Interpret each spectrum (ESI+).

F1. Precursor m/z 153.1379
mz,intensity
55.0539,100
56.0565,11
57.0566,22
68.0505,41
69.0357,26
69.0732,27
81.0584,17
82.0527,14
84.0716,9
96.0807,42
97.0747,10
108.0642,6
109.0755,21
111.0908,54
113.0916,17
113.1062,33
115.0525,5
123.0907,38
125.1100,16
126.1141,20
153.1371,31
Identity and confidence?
Ion formula C9H17N2+; adduct and structure open. It comes off at 279 s.
Assigned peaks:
- 55.0539 C4H7+ loss of C5H10N2
- 68.0505 C4H6N+ loss of C5H11N
- 96.0807 C6H10N+ loss of C3H7N
- 97.0747 C5H9N2+ loss of C4H8
- 109.0755 C6H9N2+ loss of C3H8
- 111.0908 C6H11N2+ loss of C3H6
- 113.1062 C6H13N2+ loss of C3H4
- 123.0907 C7H11N2+ loss of C2H6
- 153.1371 C9H17N2+ (precursor)

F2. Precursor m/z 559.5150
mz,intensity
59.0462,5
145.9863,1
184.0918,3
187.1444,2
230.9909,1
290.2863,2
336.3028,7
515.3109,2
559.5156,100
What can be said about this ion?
No confident match or formula. It comes off at 309 s.

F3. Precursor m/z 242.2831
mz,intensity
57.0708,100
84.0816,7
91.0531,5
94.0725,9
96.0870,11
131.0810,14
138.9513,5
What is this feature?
Ion formula C16H36N+; adduct and structure open. Class: Organonitrogen compounds. It comes off at 267 s.
Assigned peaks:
- 57.0708 C4H9+

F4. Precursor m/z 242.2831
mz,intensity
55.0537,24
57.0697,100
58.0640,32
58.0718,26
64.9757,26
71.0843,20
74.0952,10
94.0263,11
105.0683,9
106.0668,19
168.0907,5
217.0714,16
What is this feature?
Ion formula C16H36N+; adduct and structure open. Class: Organonitrogen compounds. It comes off at 349 s.
Assigned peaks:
- 55.0537 C4H7+
- 57.0697 C4H9+
- 58.0640 C3H8N+
- 71.0843 C5H11+
- 74.0952 C4H12N+

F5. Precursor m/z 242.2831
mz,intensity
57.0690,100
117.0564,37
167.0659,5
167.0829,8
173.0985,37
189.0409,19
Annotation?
Ion formula C16H36N+; adduct and structure open. Class: Organonitrogen compounds. It comes off at 352 s.
Assigned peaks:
- 57.0690 C4H9+

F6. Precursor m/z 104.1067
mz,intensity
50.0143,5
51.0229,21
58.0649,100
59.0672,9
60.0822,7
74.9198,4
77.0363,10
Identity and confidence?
Ion formula C5H14NO+; adduct and structure open. Class: Organonitrogen compounds. It comes off at 338 s.
Assigned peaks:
- 58.0649 C3H8N+ loss of C2H6O

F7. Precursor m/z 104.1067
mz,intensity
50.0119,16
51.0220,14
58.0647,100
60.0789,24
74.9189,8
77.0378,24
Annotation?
Ion formula C5H14NO+; adduct and structure open. Class: Organonitrogen compounds. May be an in-source fragment. It comes off at 272 s.
Assigned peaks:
- 58.0647 C3H8N+ loss of C2H6O

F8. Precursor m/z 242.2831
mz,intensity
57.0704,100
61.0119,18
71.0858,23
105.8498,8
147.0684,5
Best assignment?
Ion formula C16H36N+; adduct and structure open. Class: Organonitrogen compounds. It comes off at 351 s.
Assigned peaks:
- 57.0704 C4H9+
- 71.0858 C5H11+

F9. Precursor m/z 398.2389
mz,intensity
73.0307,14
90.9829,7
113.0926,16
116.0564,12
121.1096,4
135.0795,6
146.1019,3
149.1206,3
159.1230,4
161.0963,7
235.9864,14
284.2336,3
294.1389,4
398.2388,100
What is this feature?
Unassigned. It comes off at 339 s.

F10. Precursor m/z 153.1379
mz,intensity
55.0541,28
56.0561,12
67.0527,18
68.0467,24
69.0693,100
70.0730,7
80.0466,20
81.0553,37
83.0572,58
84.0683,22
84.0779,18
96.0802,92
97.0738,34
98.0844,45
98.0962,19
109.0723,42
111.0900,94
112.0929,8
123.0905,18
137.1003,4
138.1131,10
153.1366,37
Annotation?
Ion formula C9H17N2+; adduct and structure open. It comes off at 333 s.
Assigned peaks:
- 55.0541 C4H7+ loss of C5H10N2
- 67.0527 C5H7+ loss of C4H10N2
- 69.0693 C5H9+ loss of C4H8N2
- 96.0802 C6H10N+ loss of C3H7N
- 98.0962 C6H12N+ loss of C3H5N
- 123.0905 C7H11N2+ loss of C2H6

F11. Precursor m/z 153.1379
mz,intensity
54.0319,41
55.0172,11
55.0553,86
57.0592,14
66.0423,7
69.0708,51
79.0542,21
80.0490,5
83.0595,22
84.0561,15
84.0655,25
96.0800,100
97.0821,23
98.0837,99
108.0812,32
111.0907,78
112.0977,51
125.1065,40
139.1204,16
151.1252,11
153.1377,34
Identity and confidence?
Tentative: 1,8-Diazabicyclo[5.4.0]undec-7-ene (C9H16N2, [M+H]+), C1CCC2=NCCCN2CC1, or a close isomer. Compound class: Organoheterocyclic compounds / Azepanes. It comes off at 339 s.
Assigned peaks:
- 55.0553 C4H7+ loss of C5H10N2
- 69.0708 C5H9+ loss of C4H8N2
- 79.0542 C6H7+ loss of C3H10N2
- 80.0490 C5H6N+ loss of C4H11N
- 83.0595 C4H7N2+ loss of C5H10
- 96.0800 C6H10N+ loss of C3H7N
- 111.0907 C6H11N2+ loss of C3H6
- 125.1065 C7H13N2+ loss of C2H4
- 153.1377 C9H17N2+ (precursor)

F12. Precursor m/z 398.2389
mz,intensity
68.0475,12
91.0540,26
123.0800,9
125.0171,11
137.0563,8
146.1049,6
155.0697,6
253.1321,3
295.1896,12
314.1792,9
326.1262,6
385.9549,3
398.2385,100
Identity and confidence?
No annotation. It comes off at 325 s.

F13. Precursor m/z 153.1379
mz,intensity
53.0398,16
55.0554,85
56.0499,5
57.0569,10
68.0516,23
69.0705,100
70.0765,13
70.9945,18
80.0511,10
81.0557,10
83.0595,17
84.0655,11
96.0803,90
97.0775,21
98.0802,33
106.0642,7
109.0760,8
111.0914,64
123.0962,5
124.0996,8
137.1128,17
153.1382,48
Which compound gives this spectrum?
Formula C9H16N2, ion [M+H]+. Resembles 1,8-Diazabicyclo[5.4.0]undec-7-ene (C1CCC2=NCCCN2CC1) but not peak for peak; possibly an isomer. Class: Organoheterocyclic compounds / Azepanes. It comes off at 329 s.
Assigned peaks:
- 55.0554 C4H7+ loss of C5H10N2
- 56.0499 C3H6N+ loss of C6H11N
- 69.0705 C5H9+ loss of C4H8N2
- 83.0595 C4H7N2+ loss of C5H10
- 96.0803 C6H10N+ loss of C3H7N
- 109.0760 C6H9N2+ loss of C3H8
- 111.0914 C6H11N2+ loss of C3H6
- 153.1382 C9H17N2+ (precursor)

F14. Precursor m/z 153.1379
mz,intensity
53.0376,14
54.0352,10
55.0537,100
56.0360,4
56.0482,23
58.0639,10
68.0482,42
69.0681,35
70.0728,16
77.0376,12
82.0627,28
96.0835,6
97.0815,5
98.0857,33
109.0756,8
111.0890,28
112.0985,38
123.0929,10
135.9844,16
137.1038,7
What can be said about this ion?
Ion formula C9H17N2+; adduct and structure open. It comes off at 273 s.
Assigned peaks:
- 53.0376 C4H5+
- 54.0352 C3H4N+ loss of C6H13N
- 55.0537 C4H7+ loss of C5H10N2
- 56.0482 C3H6N+ loss of C6H11N
- 58.0639 C3H8N+ loss of C6H9N
- 68.0482 C4H6N+ loss of C5H11N
- 77.0376 C6H5+ loss of C3H12N2
- 109.0756 C6H9N2+ loss of C3H8
- 123.0929 C7H11N2+ loss of C2H6

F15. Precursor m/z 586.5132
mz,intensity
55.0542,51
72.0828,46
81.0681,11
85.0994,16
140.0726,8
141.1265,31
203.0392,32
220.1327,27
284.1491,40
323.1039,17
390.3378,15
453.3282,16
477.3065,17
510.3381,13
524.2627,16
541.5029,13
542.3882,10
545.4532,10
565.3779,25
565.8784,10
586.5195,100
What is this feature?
Unassigned. It comes off at 331 s.

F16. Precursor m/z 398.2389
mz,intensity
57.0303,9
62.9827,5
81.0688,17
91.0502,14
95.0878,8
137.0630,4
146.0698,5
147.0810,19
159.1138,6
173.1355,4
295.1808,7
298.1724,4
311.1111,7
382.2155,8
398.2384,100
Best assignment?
No confident match or formula. It comes off at 312 s.

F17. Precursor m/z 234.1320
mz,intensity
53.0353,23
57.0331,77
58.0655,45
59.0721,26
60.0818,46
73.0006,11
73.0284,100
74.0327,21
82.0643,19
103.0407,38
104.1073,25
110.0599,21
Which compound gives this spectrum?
Ion formula C10H20NO5+; adduct and structure open. It comes off at 349 s.
Assigned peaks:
- 57.0331 C3H5O+
- 58.0655 C3H8N+
- 60.0818 C3H10N+
- 73.0284 C3H5O2+
- 82.0643 C5H8N+
- 104.1073 C5H14NO+
- 110.0599 C6H8NO+
Structure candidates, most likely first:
- C[N+](C)(C)CCOC(=O)C(O)CCC(=O)O as [M]+ (in silico) 9%
- Hydroxypropionylcarnitine, C[N+](C)(C)CC(CC(=O)[O-])OC(=O)CCO as [M+H]+ 6%
- none of these 85%

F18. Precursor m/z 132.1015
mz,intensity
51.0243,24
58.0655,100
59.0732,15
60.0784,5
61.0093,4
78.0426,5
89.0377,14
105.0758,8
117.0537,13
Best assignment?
Ion formula C6H14NO2+; adduct and structure open. It comes off at 288 s.
Assigned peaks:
- 51.0243 C4H3+ loss of C2H11NO2
- 58.0655 C3H8N+ loss of C3H6O2
Structure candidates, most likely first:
- Alanine betaine, CC(C(=O)[O-])[N+](C)(C)C as [M+H]+ 31%
- (2-methoxy-2-oxoethyl)-trimethylazanium, COC(=O)C[N+](C)(C)C as [M]+ 7%
- Beta-alanine betaine, C[N+](C)(C)CCC(=O)[O-] as [M+H]+ 4%
- (3-hydroxy-2-oxopropyl)-trimethylazanium, C[N+](C)(C)CC(=O)CO as [M]+ 4%
- none of these 54%

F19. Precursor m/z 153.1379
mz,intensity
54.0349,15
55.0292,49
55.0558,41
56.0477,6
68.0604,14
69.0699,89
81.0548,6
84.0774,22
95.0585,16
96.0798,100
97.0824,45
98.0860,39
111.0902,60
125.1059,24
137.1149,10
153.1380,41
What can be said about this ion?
Ion formula C9H17N2+; adduct and structure open. Class: Azepanes. It comes off at 344 s.
Assigned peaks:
- 54.0349 C3H4N+ loss of C6H13N
- 55.0292 C2H3N2+ loss of C7H14
- 69.0699 C5H9+ loss of C4H8N2
- 96.0798 C6H10N+ loss of C3H7N
- 111.0902 C6H11N2+ loss of C3H6
- 125.1059 C7H13N2+ loss of C2H4
- 153.1380 C9H17N2+ (precursor)

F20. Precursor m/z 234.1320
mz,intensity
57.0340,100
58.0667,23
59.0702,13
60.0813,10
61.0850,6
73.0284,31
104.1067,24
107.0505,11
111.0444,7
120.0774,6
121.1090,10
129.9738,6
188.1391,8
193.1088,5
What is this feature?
Ion formula C10H20NO5+; adduct and structure open. It comes off at 268 s.
Assigned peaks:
- 57.0340 C3H5O+
- 60.0813 C3H10N+
- 73.0284 C3H5O2+
- 104.1067 C5H14NO+
- 107.0505 C7H7O+
- 111.0444 C6H7O2+
Structure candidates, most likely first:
- C[N+](C)(C)CCOC(=O)C(O)CCC(=O)O as [M]+ (in silico) 9%
- Hydroxypropionylcarnitine, C[N+](C)(C)CC(CC(=O)[O-])OC(=O)CCO as [M+H]+ 6%
- none of these 85%

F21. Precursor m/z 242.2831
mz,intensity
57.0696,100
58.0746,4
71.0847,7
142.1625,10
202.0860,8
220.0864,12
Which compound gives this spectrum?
Ion formula C16H36N+; adduct and structure open. Class: Organonitrogen compounds. It comes off at 336 s.
Assigned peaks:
- 57.0696 C4H9+
- 71.0847 C5H11+

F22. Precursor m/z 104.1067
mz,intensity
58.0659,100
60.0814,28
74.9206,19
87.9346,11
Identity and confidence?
Ion formula C5H14NO+; adduct and structure open. Class: Organonitrogen compounds. It comes off at 335 s.
Assigned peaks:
- 58.0659 C3H8N+ loss of C2H6O
- 60.0814 C3H10N+ loss of C2H4O

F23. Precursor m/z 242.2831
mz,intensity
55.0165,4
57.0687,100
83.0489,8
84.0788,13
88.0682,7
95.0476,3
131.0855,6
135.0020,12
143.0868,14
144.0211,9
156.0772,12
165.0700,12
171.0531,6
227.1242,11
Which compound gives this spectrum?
Ion formula C16H36N+; adduct and structure open. Class: Organonitrogen compounds. It comes off at 261 s.
Assigned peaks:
- 57.0687 C4H9+

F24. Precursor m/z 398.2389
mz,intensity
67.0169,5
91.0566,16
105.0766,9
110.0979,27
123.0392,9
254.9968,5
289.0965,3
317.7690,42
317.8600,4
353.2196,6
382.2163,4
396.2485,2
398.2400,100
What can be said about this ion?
Not annotated. It comes off at 324 s.

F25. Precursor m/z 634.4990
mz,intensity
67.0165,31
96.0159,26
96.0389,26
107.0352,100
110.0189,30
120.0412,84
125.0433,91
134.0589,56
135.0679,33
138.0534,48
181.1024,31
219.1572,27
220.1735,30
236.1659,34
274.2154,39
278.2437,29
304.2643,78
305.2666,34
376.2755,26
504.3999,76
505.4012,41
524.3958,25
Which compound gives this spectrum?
Unassigned. It comes off at 294 s.

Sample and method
Source given for the study: Marine sponges, algae and tunicates
Study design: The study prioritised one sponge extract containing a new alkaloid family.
Extract: n-BuOH partition of EtOH extract
Material: marine sponge n-BuOH extract
Method: UPLC-QTOF MS/MS, Agilent 6545
Title: Marine Specimens Lab
Repository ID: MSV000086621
